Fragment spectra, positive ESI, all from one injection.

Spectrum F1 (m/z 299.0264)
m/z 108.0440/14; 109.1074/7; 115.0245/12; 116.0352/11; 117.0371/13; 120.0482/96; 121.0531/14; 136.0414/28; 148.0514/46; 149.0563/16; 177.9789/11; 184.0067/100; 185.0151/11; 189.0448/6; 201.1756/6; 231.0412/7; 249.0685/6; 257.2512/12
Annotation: Likely formula C10H10N4O3S2 ([M+H]+, ion C10H11N4O3S2+). Likely class: Benzene and substituted derivatives. Observed at 2.9 min.
Peaks:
  108.0440 C6H6NO+
  116.0352 C4H6NO3+
  148.0514 C7H6N3O+
  184.0067 C7H6NO3S+
Ranked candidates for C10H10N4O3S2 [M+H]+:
  Cc1nnc(NS(=O)(=O)c2ccc(NC=O)cc2)s1 (in silico) (20%)
  CN(c1nncs1)S(=O)(=O)c1ccc(NC=O)cc1 (in silico) (3%)
  something else (77%)

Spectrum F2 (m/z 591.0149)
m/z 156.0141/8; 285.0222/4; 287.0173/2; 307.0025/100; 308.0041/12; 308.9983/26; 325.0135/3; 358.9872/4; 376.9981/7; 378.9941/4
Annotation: Composition C20H18Cl2N8NaO4S2+; not identified further. Likely class: Benzene and substituted derivatives. Observed at 2.9 min.

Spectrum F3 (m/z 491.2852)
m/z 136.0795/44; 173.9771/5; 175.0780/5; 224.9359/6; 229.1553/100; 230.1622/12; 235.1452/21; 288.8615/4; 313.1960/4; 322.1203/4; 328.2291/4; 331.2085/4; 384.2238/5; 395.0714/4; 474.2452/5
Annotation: Likely formula C25H38N4O6 ([M+H]+, ion C25H39N4O6+). Likely class: Carboxylic acids and derivatives. Observed at 3.1 min.
Peaks:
  229.1553 C11H21N2O3+
  235.1452 C13H19N2O2+
  328.2291 C21H30NO2+
Ranked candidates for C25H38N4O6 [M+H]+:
  tyrosyl-l-valyl-l-prolyl-l-leucine, CC(C)CC(NC(=O)C1CCCN1C(=O)C(NC(=O)C(N)Cc1ccc(O)cc1)C(C)C)C(=O)O (46%)
  CCC(C)C(NC(=O)C1CCCN1C(=O)C(NC(=O)C(N)Cc1ccc(O)cc1)C(C)C)C(=O)O (in silico) (9%)
  something else (45%)

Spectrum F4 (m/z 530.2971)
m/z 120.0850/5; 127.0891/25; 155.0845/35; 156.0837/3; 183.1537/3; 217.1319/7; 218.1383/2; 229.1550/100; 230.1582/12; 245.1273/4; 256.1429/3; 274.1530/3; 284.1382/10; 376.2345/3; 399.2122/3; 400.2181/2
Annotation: Likely formula C27H39N5O6 ([M+H]+, ion C27H40N5O6+). Likely class: Polypeptides. Observed at 3.5 min.
Peaks:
  229.1550 C11H21N2O3+
Ranked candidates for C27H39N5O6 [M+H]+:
  CCC(C)C(NC(=O)C1CCCN1C(=O)C(Cc1ccccc1)NC(=O)C1CCCN1C(=O)CN)C(=O)O (49%)
  CC(C)CC(NC(=O)C1CCCN1C(=O)C(Cc1ccccc1)NC(=O)C1CCCN1C(=O)CN)C(=O)O (21%)
  something else (30%)

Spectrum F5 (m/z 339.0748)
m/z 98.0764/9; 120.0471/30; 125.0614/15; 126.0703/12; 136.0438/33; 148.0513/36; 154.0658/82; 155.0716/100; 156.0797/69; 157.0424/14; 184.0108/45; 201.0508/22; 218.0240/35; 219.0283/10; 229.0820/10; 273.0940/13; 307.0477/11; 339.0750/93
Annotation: Likely formula C13H14N4O5S ([M+H]+, ion C13H15N4O5S+). Likely class: Benzene and substituted derivatives. Observed at 3.6 min.
Peaks:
  125.0614 C7H9O2+
  136.0438 C4H10NO2S+
  148.0513 C7H6N3O+
  155.0716 C8H11O3+
  218.0240 C6H8N3O4S+
  229.0820 C9H13N2O5+
  339.0750 C13H15N4O5S+ (precursor)
Ranked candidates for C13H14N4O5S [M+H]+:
  COc1cc(NS(=O)(=O)c2ccc(NC=O)cc2)nc(OC)n1 (49%)
  COc1cc(OC)nc(NS(=O)(=O)c2ccc(NC=O)cc2)n1 (in silico) (6%)
  something else (45%)

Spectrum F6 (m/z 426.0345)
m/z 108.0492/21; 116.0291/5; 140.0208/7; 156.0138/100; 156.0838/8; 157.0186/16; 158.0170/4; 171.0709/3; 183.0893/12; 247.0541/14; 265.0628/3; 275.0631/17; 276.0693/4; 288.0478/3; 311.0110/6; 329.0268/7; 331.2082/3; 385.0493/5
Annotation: Likely formula C15H15N5O4S3 ([M+H]+, ion C15H16N5O4S3+). Likely class: Benzene and substituted derivatives. Observed at 3.7 min.
Peaks:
  108.0492 C3H10NOS+
  116.0291 C3H6N3S+
  183.0893 C7H11N4O2+
  247.0541 C12H11N2O2S+
  311.0110 C11H11N4OS3+
Ranked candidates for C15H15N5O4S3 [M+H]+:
  Cc1nnc(NS(=O)(=O)c2ccc(NS(=O)(=O)c3ccc(N)cc3)cc2)s1 (in silico) (22%)
  something else (78%)

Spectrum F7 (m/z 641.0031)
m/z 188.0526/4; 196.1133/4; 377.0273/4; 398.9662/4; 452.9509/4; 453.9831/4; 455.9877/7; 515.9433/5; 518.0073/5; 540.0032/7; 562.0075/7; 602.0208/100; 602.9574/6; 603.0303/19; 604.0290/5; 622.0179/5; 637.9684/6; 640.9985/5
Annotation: Not annotated. Observed at 3.8 min.

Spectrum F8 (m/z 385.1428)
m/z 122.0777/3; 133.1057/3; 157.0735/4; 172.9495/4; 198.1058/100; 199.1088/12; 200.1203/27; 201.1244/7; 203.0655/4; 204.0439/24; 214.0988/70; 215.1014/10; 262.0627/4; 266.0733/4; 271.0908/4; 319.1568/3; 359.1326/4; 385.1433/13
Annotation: Likely formula C18H20N6O2S ([M+H]+, ion C18H21N6O2S+). Likely class: Benzene and substituted derivatives. Observed at 4.2 min.
Peaks:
  198.1058 C9H16N3S+
  200.1203 C12H14N3+
  214.0988 C12H12N3O+
  262.0627 C15H8N3O2+
  385.1433 C18H21N6O2S+ (precursor)
Ranked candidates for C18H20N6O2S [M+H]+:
  Cc1cc(C)nc(Nc2ccc(S(=O)(=O)Nc3nc(C)cc(C)n3)cc2)n1 (in silico) (23%)
  something else (77%)

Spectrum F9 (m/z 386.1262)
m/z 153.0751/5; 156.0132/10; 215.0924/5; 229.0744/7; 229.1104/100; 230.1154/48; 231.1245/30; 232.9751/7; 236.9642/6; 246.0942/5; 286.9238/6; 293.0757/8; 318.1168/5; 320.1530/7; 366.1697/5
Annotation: Likely formula C18H19N5O3S ([M+H]+, ion C18H20N5O3S+). Likely class: Benzene and substituted derivatives. Observed at 4.5 min.
Peaks:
  153.0751 C9H13S+
  156.0132 C6H6NO2S+
  215.0924 C11H11N4O+
  229.0744 C11H9N4O2+
  229.1104 C12H13N4O+
  231.1245 C12H15N4O+
  293.0757 C17H13N2OS+ loss of CH7N3O2
  320.1530 C18H18N5O+ loss of H2O2S
Ranked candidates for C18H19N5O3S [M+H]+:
  Nc1ccc(S(=O)(=O)Nc2nc3ccccc3nc2N2CCOCC2)cc1 (11%)
  something else (89%)

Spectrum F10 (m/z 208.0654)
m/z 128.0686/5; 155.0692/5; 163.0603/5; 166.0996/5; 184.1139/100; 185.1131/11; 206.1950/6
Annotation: No annotation. Observed at 4.8 min.

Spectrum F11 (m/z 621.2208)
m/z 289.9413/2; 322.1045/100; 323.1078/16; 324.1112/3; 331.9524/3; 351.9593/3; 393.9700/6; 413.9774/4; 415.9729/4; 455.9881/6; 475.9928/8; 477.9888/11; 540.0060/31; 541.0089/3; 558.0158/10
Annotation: Likely formula C17H17NO4 ([2M+Na]+, ion C34H34N2NaO8+). Another ion of the same compound would help confirm this. Observed at 4.8 min.

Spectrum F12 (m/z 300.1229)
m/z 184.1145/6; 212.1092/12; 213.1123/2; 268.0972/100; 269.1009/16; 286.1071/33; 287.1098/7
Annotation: Likely formula C17H17NO4 ([M+H]+, ion C17H18NO4+). Likely class: Coumarins and derivatives. Observed at 4.8 min.
Peaks:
  184.1145 C13H14N+
  212.1092 C14H14NO+ loss of C3H4O3
  268.0972 C16H14NO3+ loss of CH4O
  286.1071 C16H16NO4+ loss of CH2
Ranked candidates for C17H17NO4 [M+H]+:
  COC(=O)c1cc2cc3c4c(c2oc1=O)CCCN4CCC3 (in silico) (20%)
  something else (80%)

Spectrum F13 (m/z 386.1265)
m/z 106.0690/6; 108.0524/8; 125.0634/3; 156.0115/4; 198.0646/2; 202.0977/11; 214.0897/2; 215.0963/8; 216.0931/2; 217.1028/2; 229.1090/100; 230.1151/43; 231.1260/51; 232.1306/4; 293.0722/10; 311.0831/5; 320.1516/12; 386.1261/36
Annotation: Likely formula C18H19N5O3S ([M+H]+, ion C18H20N5O3S+). Likely class: Benzene and substituted derivatives. Observed at 5.0 min.
Peaks:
  106.0690 C4H12NS+
  202.0977 C11H12N3O+
  215.0963 C8H15N4OS+
  229.1090 C12H13N4O+
  231.1260 C12H15N4O+
  293.0722 C12H13N4O3S+ loss of C6H7N
  320.1516 C18H18N5O+ loss of H2O2S
  386.1261 C18H20N5O3S+ (precursor)
Ranked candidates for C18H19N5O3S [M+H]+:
  Nc1ccc(S(=O)(=O)Nc2nc3ccccc3nc2N2CCOCC2)cc1 (11%)
  something else (89%)

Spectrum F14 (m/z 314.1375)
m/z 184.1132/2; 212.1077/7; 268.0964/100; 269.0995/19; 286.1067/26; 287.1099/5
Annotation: Coumarin 314, CCOC(=O)c1cc2cc3c4c(c2oc1=O)CCCN4CCC3 or a close isomer (C18H19NO4, [M+H]+). Likely class: Coumarins and derivatives. Observed at 5.2 min.
Peaks:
  212.1077 C14H14NO+
  268.0964 C16H14NO3+ loss of C2H6O
  286.1067 C16H16NO4+ loss of C2H4
Ranked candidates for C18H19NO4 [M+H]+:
  Coumarin 314, CCOC(=O)c1cc2cc3c4c(c2oc1=O)CCCN4CCC3 (45%)
  something else (55%)

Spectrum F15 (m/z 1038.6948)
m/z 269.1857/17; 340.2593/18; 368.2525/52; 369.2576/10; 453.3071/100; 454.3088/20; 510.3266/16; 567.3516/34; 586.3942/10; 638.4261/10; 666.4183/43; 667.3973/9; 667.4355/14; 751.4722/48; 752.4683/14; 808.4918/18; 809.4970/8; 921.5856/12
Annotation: Likely formula C50H91N11O12 ([M+H]+, ion C50H92N11O12+). Likely class: Polypeptides. Observed at 6.2 min.
Peaks:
  921.5856 C44H77N10O11+
Ranked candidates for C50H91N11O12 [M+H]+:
  CCCCCCCC(=O)NC(C)(C)C(=O)NCC(=O)NC(C(=O)NC(C)(C)C(=O)NCC(=O)NCC(=O)NC(C(=O)NC(C)(C)C(=O)NCC(=O)NC(C(=O)NC(CO)CC(C)C)C(C)CC)C(C)C)C(C)C (48%)
  something else (52%)

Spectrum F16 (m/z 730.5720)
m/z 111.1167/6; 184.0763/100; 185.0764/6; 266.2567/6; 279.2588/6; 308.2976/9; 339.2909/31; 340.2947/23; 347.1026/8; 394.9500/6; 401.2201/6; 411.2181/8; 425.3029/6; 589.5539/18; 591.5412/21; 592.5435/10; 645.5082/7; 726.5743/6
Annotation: Composition C41H81NO7P+; not identified further. Likely class: Glycerophospholipids. Observed at 7.4 min.
Peaks:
  111.1167 C8H15+
  184.0763 C12H10NO+
  308.2976 C20H38NO+
  339.2909 C21H39O3+
  425.3029 C21H46O6P+
  591.5412 C38H71O4+
  645.5082 C40H70O4P+ loss of CH11NO3

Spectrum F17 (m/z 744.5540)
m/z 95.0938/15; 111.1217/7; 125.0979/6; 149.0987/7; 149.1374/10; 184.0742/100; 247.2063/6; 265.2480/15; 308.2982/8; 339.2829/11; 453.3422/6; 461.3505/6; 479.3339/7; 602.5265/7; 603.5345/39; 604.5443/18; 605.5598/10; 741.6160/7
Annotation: Composition C41H79NO8P+; not identified further. Likely class: Glycerophospholipids. Observed at 7.4 min.
Peaks:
  125.0979 C8H13O+
  184.0742 C5H15NO4P+
  247.2063 C17H27O+
  308.2982 C20H38NO+
  602.5265 C35H73NO4P+
  603.5345 C39H71O4+
  604.5443 C35H75NO4P+

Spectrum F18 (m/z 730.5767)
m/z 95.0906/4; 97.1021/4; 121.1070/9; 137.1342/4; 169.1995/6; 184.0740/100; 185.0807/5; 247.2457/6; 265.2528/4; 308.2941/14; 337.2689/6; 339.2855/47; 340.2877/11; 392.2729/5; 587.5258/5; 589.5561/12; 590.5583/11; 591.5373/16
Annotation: Ion formula probably C41H81NO7P+. Likely class: Glycerophospholipids. Observed at 7.9 min.
Peaks:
  97.1021 C7H13+
  137.1342 C10H17+
  184.0740 C5H15NO4P+
  185.0807 C9H13O4+
  265.2528 C18H33O+
  308.2941 C20H38NO+
  589.5561 C39H73O3+
  591.5373 C38H71O4+

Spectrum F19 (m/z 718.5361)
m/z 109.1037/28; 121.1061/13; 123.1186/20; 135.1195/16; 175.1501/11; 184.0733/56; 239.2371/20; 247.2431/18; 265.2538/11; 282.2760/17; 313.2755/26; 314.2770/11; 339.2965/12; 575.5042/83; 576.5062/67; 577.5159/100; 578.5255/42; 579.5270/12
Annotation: Composition C39H77NO8P+; not identified further. Likely class: Glycerophospholipids. Observed at 8.3 min.
Peaks:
  123.1186 C9H15+
  175.1501 C13H19+
  184.0733 C5H15NO4P+
  239.2371 C16H31O+
  247.2431 C18H31+
  265.2538 C18H33O+
  313.2755 C19H37O3+
  339.2965 C24H37N+•
  575.5042 C37H67O4+

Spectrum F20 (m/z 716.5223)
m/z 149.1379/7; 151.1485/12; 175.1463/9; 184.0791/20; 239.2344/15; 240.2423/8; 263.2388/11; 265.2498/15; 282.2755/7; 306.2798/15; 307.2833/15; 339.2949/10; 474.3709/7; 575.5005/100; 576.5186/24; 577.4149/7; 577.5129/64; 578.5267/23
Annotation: Composition C39H75NO8P+; not identified further. Likely class: Glycerophospholipids. Observed at 8.4 min.
Peaks:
  151.1485 C11H19+
  263.2388 C18H31O+
  306.2798 C20H36NO+
  339.2949 C24H37N+•
  474.3709 C26H53NO4P+

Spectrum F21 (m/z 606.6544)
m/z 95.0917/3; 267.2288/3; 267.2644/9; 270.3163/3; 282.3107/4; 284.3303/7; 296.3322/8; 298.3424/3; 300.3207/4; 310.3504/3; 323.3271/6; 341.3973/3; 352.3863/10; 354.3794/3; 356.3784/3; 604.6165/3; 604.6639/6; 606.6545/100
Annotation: Not annotated. Observed at 10.9 min.

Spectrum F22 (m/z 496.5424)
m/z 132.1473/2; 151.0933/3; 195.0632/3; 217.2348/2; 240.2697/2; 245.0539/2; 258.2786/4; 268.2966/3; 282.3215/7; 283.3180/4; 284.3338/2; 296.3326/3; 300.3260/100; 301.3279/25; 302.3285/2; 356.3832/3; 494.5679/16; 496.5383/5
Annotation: Composition C33H70NO+; not identified further. Observed at 11.6 min.
Peaks:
  258.2786 C16H36NO+
  300.3260 C19H42NO+

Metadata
Acquired on: impact
Run type: standard
Material: sulfonamide standard mix
Project: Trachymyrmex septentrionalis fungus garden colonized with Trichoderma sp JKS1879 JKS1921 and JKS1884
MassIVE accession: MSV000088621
